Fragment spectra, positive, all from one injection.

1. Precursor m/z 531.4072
≤ 15 %: [71.087 [C5H11+] / 73.029 [C3H5O2+] / 77.007 / 83.089 / 85.101 [C6H13+] / 97.100 / 106.005 / 106.997 [C2H3O5+] / 113.132 [C8H17+] / 123.011 [C3H7O3S+] / 159.016 / 169.195 / 177.022 [C6H9O4S+] / 273.189 / 274.193 / 291.200 / 346.217 / 363.171 / 529.451 / 531.404 [C30H59O5S+ precursor]]
15–50 %: [345.208 [C18H33O4S+]]
> 50 %: [105.000 [C3H5O2S+]]
Annotation: Ion C30H59O5S+, likely [M+H]+ of C30H58O5S; structure open. Eluted at 642 s.
Possible structures for C30H58O5S [M+H]+ (probability): Didodecyl 3,3'-sulphinylbispropionate, CCCCCCCCCCCCOC(=O)CC[S+]([O-])CCC(=O)OCCCCCCCCCCCC 0.44; CCCCCCCCCCCCOC(=O)CCSCCC(=O)OCCCCCCC(O)CCCCC 0.04; CCCCCCCCCCCCOC(=O)CCSCC(O)C(=O)OCCCCCCCCCCCC 0.03; CCCCCCCCCCCCOC(=O)CCSCCC(=O)OCCCCCCCCCCCCO (in silico) 0.03; none of these 0.46

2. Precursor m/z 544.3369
≤ 15 %: [86.096 [C5H12N+] / 105.111 / 109.102 [C8H13+] / 144.078 / 184.072 / 339.290 / 340.292 / 364.934 / 441.237 [C21H39NaO6P+] / 487.270]
15–50 %: [104.107 [C5H14NO+] / 146.982 [C2H5NaO4P+] / 486.266 / 544.335]
> 50 %: [485.263 [C23H43NaO7P+]]
Annotation: Tentative: LPC 18:1 (C26H52NO7P, [M+Na]+). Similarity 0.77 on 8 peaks. Eluted at 406 s.

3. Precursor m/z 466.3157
≤ 15 %: [76.040 [C2H6NO2+] / 107.086 [C8H11+] / 145.101 [C11H13+] / 147.117 [C11H15+] / 157.101 [C12H13+] / 159.117 [C12H15+] / 161.131 [C12H17+] / 183.116 [C14H15+] / 185.131 [C14H17+] / 199.147 [C15H19+] / 210.135 / 211.147 [C16H19+] / 225.163 [C17H21+] / 227.179 / 229.158 [C16H21O+] / 241.195 [C18H25+] / 309.256 [C23H33+] / 320.244 / 430.294 [C26H40NO4+]]
15–50 %: [158.081 [C7H12NO3+ from *C(C)CCC(=O)NCC(=O)O] / 209.131 [C16H17+] / 213.163 [C16H21+] / 227.142 [C16H19O+] / 319.241 [C24H31+] / 338.256 / 413.287]
> 50 %: [337.251 [C24H33O+] / 412.284 [C26H38NO3+]]
Annotation: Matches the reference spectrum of glycocholic acid. Formula C26H43NO6, ion [M+H]+, structure CC(CCC(=O)NCC(=O)O)C1CCC2C3C(O)CC4CC(O)CCC4(C)C3CC(O)C12C. Belongs to Lipids and lipid-like molecules / Steroids and steroid derivatives. Eluted at 275 s.

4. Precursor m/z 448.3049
≤ 15 %: [91.055 [C7H7+] / 133.099 / 137.097 [C9H13O+] / 149.130 / 159.086 / 201.162 / 215.179 [C16H23+] / 225.164 [C17H21+] / 237.167 / 249.165 / 430.295 [C26H40NO4+]]
15–50 %: [158.082 [C7H12NO3+] / 183.116 [C14H15+] / 185.131 [C14H17+] / 199.149 [C15H19+] / 209.133 [C16H17+] / 210.137 / 211.148 [C16H19+] / 213.164 [C16H21+] / 229.153 / 241.161 / 243.175 [C17H23O+] / 319.240 [C24H31+] / 337.250 [C24H33O+] / 338.257 / 413.293]
> 50 %: [227.143 [C16H19O+] / 412.284 [C26H38NO3+]]
Annotation: Ion formula C26H42NO5+; adduct and structure open. Eluted at 279 s.

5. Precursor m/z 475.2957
≤ 15 %: [147.116 / 175.016 / 252.050 / 365.181 / 419.234 [C24H36O4P+] / 420.238]
15–50 %: [308.113 / 364.174]
> 50 %: [251.046 [C12H12O4P+] / 307.108 [C16H20O4P+] / 363.171 [C20H28O4P+]]
Annotation: Ion C28H44O4P+, likely [M+H]+ of C28H43O4P; structure open. Likely class: Organic phosphoric acids and derivatives. Eluted at 604 s.
Possible structures for C28H43O4P [M+H]+ (probability): bis(2,4-ditert-butylphenyl) hydrogen phosphate, CC(C)(C)c1ccc(OP(=O)(O)Oc2ccc(C(C)(C)C)cc2C(C)(C)C)c(C(C)(C)C)c1 0.30; bis(2,6-ditert-butylphenyl) hydrogen phosphate, CC(C)(C)c1cccc(C(C)(C)C)c1OP(=O)(O)Oc1c(C(C)(C)C)cccc1C(C)(C)C 0.07; CC(C)(C)CC(C)(C)c1ccc(OP(=O)(O)Oc2ccc(C(C)(C)CC(C)(C)C)cc2)cc1 0.04; bis(3,5-ditert-butylphenyl) hydrogen phosphate, CC(C)(C)c1cc(OP(=O)(O)Oc2cc(C(C)(C)C)cc(C(C)(C)C)c2)cc(C(C)(C)C)c1 0.03; none of these 0.56

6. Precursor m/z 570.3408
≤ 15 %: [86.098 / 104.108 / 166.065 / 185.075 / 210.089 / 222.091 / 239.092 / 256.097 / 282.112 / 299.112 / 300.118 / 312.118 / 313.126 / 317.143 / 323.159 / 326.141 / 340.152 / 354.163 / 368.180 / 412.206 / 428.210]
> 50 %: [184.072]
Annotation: Not annotated. Eluted at 377 s.

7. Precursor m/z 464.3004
≤ 15 %: [76.040 [C2H6NO2+] / 95.085 [C7H11+] / 145.102 [C11H13+] / 197.130 / 213.162 [C16H21+] / 223.146 [C17H19+] / 225.164 [C17H21+] / 228.147 / 267.171 / 275.177 / 354.253 / 429.284 / 446.291 [C26H40NO5+] / 447.297]
15–50 %: [158.082 [C7H12NO3+] / 199.147 [C15H19+] / 209.131 [C16H17+] / 227.142 [C16H19O+] / 243.136 [C16H19O2+] / 253.158 [C18H21O+] / 307.241 [C23H31+] / 318.227 / 336.241 / 410.268 [C26H36NO3+] / 428.279 [C26H38NO4+]]
> 50 %: [317.226 [C24H29+] / 335.236 [C24H31O+] / 353.248 [C24H33O2+]]
Annotation: Ion C26H42NO6+, likely [M+H]+ of C26H41NO6; structure open. Likely class: Steroids and steroid derivatives. Eluted at 262 s.
Possible structures for C26H41NO6 [M+H]+ (probability): 7-oxo-glycodeoxycholate, CC(CCC(=O)NCC(=O)O)C1CCC2C3C(=O)CC4CC(O)CCC4(C)C3CC(O)C12C 0.50; none of these 0.50

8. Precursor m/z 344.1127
≤ 15 %: [85.091 / 92.057 / 116.973 / 121.064 / 129.069 / 140.999 / 170.058 / 180.169 / 184.068 / 194.033 / 194.117 / 198.093 / 240.136 / 242.116 [C15H16NO2+] / 254.080 [C15H12NO3+] / 256.063 / 264.112 / 274.140 / 280.063 / 281.881 / 299.078 / 301.089 / 301.335 / 302.108 / 316.084 [C16H14NO6+]]
15–50 %: [282.076 [C16H12NO4+]]
> 50 %: [298.071 [C16H12NO5+] / 300.087 [C16H14NO5+]]
Annotation: Ion formula C18H18NO6+; adduct and structure open. Eluted at 227 s.

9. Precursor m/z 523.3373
≤ 15 %: [119.083 / 125.097 / 201.160 [C10H21N2O2+] / 214.165 / 215.107 [C14H15O2+] / 227.141 [C16H19O+] / 228.147 / 237.165 [C18H21+] / 311.236 [C22H31O+] / 367.279 [C17H39N2O6+] / 505.274]
15–50 %: [114.055 [C5H8NO2+] / 133.059 / 209.129 [C11H17N2O2+] / 213.164 [C16H21+] / 239.178 [C18H23+] / 293.225 [C17H29N2O2+] / 338.262 / 355.265 [C24H35O2+] / 366.276 / 395.279 / 412.281 / 413.291 [C23H41O6+] / 469.308 [C28H41N2O4+] / 504.264]
> 50 %: [319.242 / 337.251 [C19H33N2O3+] / 394.274 [C26H36NO2+]]
Annotation: Level 3: C28H46N2O7 | [M+H]+ | CC(CCC(=O)NCC(=O)NCC(=O)O)C1CCC2C3C(O)CC4CC(O)CCC4(C)C3CC(O)C12C or isomer. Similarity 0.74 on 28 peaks. Eluted at 275 s.

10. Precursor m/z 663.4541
≤ 15 %: [307.106 / 363.164 / 383.145 / 440.207 / 441.212 / 497.275 / 552.127 / 553.334 / 609.401]
15–50 %: [439.204 [C26H32O4P+] / 496.270 / 552.332 / 608.394 / 663.452 [C42H64O4P+ precursor]]
> 50 %: [495.266 [C30H40O4P+] / 551.329 [C34H48O4P+] / 607.390 [C38H56O4P+]]
Annotation: [M+H]+ of Tris(2,4-di-tert-butylphenyl)phosphate (C42H63O4P); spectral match. O(c1ccc(C(C)(C)C)cc1C(C)(C)C)P(=O)(Oc1ccc(C(C)(C)C)cc1C(C)(C)C)Oc1ccc(C(C)(C)C)cc1C(C)(C)C. Compound class: Organic acids and derivatives > Organic phosphoric acids and derivatives. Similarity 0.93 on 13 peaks. Eluted at 725 s.

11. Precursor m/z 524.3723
≤ 15 %: [71.072 / 86.097 [C5H12N+] / 105.111 / 125.000 [C2H6O4P+] / 163.019 / 165.096 / 166.064 / 171.098 / 180.979 / 184.099 / 185.078 / 186.051 / 193.102 / 195.140 / 222.091 / 232.060 / 258.113 / 309.173 / 337.159 / 341.308 / 342.303 / 349.142 / 418.834 / 506.359 [C26H53NO6P+] / 522.313]
15–50 %: [104.107 [C5H14NO+] / 524.370 [C26H55NO7P+ precursor]]
> 50 %: [184.073 [C5H15NO4P+]]
Annotation: Lipid: LPC 18:0 (C26H54NO7P, [M+H]+). Eluted at 443 s.

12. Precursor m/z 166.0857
≤ 15 %: [77.039 / 79.055 [C6H7+ from *c1ccccc1] / 91.055 [C7H7+ benzyl/tropylium] / 93.070 [C7H9+ from *Cc1ccccc1] / 104.058 / 121.084]
> 50 %: [103.054 [C8H7+] / 120.081 [C8H10N+ phenylalanine immonium]]
Annotation: C9H11NO2, seen as [M+H]+. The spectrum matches Phenylalanine, OC(=O)C(N)Cc1ccccc1 (MSI level 2). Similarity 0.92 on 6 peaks. Eluted at 35 s.

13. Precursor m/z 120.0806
≤ 15 %: [93.070 [C7H9+] / 95.049 / 99.082 / 104.058 / 105.045]
15–50 %: [77.040 [C6H5+] / 91.055 [C7H7+] / 120.081 [C8H10N+ precursor]]
> 50 %: [103.055 [C8H7+]]
Annotation: Ion formula C8H10N+; adduct and structure open. Eluted at 33 s.

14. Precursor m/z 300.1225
≤ 15 %: [184.113 [C13H14N+] / 212.106 [C14H14NO+] / 240.232 / 241.236 / 269.100]
> 50 %: [268.096 [C16H14NO3+]]
Annotation: Ion C17H18NO4+, likely [M+H]+ of C17H17NO4; structure open. Eluted at 311 s.
Possible structures for C17H17NO4 [M+H]+ (probability): COC(=O)c1cc2cc3c4c(c2oc1=O)CCCN4CCC3 (in silico) 0.21; none of these 0.79

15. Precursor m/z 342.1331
≤ 15 %: [105.032 / 123.076 / 127.084 / 142.017 / 147.080 [C10H11O+] / 148.059 [C5H10NO4+] / 159.074 / 169.031 / 210.089 / 213.062 / 227.057 / 228.101 [C14H14NO2+] / 232.207 / 236.080 / 239.086 / 255.041 / 274.176 / 281.109 / 283.084 / 311.113]
15–50 %: [210.057 / 238.084 / 268.060 [C15H10NO4+] / 282.077 [C16H12NO4+] / 297.091 / 298.073 [C16H12NO5+]]
> 50 %: [296.092 [C17H14NO4+] / 310.107 [C18H16NO4+]]
Annotation: Ion formula C19H20NO5+; adduct and structure open. Eluted at 206 s.

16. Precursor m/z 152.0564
≤ 15 %: [80.965 / 82.979 / 93.010 / 93.070 / 107.039 / 108.041 / 111.039 / 111.080 / 134.036]
15–50 %: [110.037 / 152.056 [C5H6N5O+ precursor]]
> 50 %: [135.030 [C5H3N4O+]]
Annotation: Ion formula C5H6N5O+; adduct and structure open. Eluted at 40 s.

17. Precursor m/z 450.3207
≤ 15 %: [145.104 / 163.150 / 175.147 [C13H19+] / 177.129 / 183.115 / 189.164 [C14H21+] / 224.125]
15–50 %: [93.071 / 107.086 [C8H11+] / 121.103 / 133.101 [C10H13+] / 135.118 [C10H15+] / 147.117 [C11H15+] / 157.104 / 158.081 [C7H12NO3+] / 159.115 / 187.147 [C14H19+] / 211.147 [C16H19+] / 213.164 [C16H21+] / 215.180 [C16H23+] / 229.159 [C16H21O+] / 239.179 [C18H23+] / 243.209 [C18H27+] / 321.255 [C24H33+] / 340.273 / 415.305]
> 50 %: [339.267 [C24H35O+] / 414.300 [C26H40NO3+]]
Annotation: Formula C26H43NO5, ion [M+H]+. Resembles glycodeoxycholic acid (CC(CCC(=O)NCC(=O)O)C1CCC2C3CCC4CC(O)CCC4(C)C3CC(O)C12C) but not peak for peak; possibly an isomer. Eluted at 324 s.

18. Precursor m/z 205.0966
≤ 15 %: [62.989 / 91.054 [C7H7+] / 103.001 / 118.091 / 119.070 / 122.059 / 127.054 [C10H7+] / 131.072 / 133.085 / 144.043 / 144.057 / 146.023 / 147.062 / 159.094 / 163.016 / 170.060 [C11H8NO+] / 171.063]
15–50 %: [115.054 [C9H7+] / 117.056 / 130.066 [C9H8N+] / 132.080 [C9H10N+] / 142.066 [C10H8N+] / 144.079 / 145.007 / 188.071 [C11H10NO2+]]
> 50 %: [118.066 [C8H8N+] / 143.072 / 146.059 [C9H8NO+]]
Annotation: Tentative: Tryptophan (C11H12N2O2, [M+H]+), NC(Cc1c[nH]c2ccccc12)C(=O)O, or a close isomer. Compound class: Indoles and derivatives. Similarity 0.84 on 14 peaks. Eluted at 92 s.

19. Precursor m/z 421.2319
≤ 15 %: [86.101 / 111.120 / 120.968 [C2H2O4P+] / 137.138 / 141.090 [C6H14NaO2+] / 143.070 / 149.019 / 154.980 / 157.088 / 169.095 / 184.072 / 189.973 / 203.045 / 222.059 / 233.043 / 277.111 / 291.149 / 300.228 / 307.150 / 312.159 / 320.300 / 322.147 / 337.115 / 361.283]
15–50 %: [146.982 [C2H5NaO4P+] / 221.054 [C6H15NaO5P+]]
> 50 %: [321.143 [C12H27NaO6P+] / 421.231 [C18H39NaO7P+ precursor]]
Annotation: Tentative: Tri(butoxyethyl)phosphate (C18H39O7P, [M+Na]+), CCCCOCCOP(=O)(OCCOCCCC)OCCOCCCC, or a close isomer. Compound class: Organic acids and derivatives > Organic phosphoric acids and derivatives. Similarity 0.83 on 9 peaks. Eluted at 416 s.

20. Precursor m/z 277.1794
≤ 15 %: [98.098 / 118.079 / 121.089 / 123.046 / 138.066 / 140.058 / 143.087 [C11H11+] / 145.101 [C11H13+] / 149.021 / 160.117 / 161.101 / 165.056 [C9H9O3+] / 175.061 / 177.091 [C11H13O2+] / 179.087 [C14H11+] / 180.109 / 183.116 [C14H15+] / 220.144 / 233.186 / 236.173 / 255.110]
15–50 %: [159.083 / 159.119 / 179.107 [C11H15O2+] / 217.157 [C15H21O+] / 221.115 / 277.178 [C17H25O3+ precursor]]
> 50 %: [235.168 [C15H23O2+]]
Annotation: Ion formula C17H25O3+; adduct and structure open. Eluted at 419 s.

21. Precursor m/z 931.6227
≤ 15 %: [319.241 / 337.252 [C24H33O+] / 338.255 / 414.290 / 432.301 / 449.308 / 467.320 / 468.321]
15–50 %: [413.287 / 431.298 / 448.305 [C26H42NO5+] / 466.316 [C26H44NO6+]]
> 50 %: [412.284 [C26H38NO3+] / 430.295 [C26H40NO4+]]
Annotation: Ion formula C52H87N2O12+; adduct and structure open. Likely class: Steroids and steroid derivatives. Eluted at 281 s.

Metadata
MS platform: impact
Preparation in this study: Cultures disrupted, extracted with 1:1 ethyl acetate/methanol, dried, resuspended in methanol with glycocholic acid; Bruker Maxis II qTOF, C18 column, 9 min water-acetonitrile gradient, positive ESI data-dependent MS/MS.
Time: 72 h
Run type: medium control
Medium: SCFM3 artificial sputum medium
Setting: static 24-well plate, 37 C
Study: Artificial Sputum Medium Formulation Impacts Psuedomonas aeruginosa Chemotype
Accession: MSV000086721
